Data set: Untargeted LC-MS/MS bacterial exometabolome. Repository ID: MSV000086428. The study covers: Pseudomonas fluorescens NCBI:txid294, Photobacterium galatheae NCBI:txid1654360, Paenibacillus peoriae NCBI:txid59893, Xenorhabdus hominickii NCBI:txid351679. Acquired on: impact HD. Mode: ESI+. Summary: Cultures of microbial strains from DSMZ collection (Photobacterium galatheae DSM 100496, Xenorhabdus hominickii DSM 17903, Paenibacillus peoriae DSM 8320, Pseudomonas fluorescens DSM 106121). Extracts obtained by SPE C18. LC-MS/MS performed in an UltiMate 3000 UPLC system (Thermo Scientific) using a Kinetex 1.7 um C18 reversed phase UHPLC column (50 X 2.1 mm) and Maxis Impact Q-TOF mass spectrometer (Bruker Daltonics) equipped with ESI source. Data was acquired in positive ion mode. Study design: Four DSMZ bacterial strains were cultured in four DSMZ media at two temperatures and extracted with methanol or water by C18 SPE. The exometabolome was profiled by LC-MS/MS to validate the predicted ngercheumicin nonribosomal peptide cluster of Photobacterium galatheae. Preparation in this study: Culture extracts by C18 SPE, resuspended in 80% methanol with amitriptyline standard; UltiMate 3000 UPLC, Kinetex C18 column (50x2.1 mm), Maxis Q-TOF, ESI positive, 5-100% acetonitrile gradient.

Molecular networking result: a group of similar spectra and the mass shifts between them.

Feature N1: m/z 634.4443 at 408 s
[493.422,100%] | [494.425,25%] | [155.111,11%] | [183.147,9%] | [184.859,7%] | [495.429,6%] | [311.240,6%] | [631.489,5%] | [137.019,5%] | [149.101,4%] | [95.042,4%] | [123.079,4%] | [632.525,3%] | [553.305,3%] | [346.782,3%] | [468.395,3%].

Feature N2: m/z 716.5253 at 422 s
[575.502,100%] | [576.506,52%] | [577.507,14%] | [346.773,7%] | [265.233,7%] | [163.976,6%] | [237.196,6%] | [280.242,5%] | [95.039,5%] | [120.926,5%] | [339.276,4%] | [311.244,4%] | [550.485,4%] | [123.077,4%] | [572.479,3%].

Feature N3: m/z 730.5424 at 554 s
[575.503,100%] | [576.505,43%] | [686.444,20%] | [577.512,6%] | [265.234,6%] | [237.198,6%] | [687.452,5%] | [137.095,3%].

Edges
N3 = N2 +CH2 (14.017)
N2 = N1 +C6H10 (82.081)

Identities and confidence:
N2: Lipid: PE 34:2 (C39H74NO8P, [M+H]+).
N3: Ion formula C40H77NO8P+; adduct and structure open. Likely class: Glycerophospholipids.
N1: Lipid: PE 28:1 (C33H64NO8P, [M+H]+).
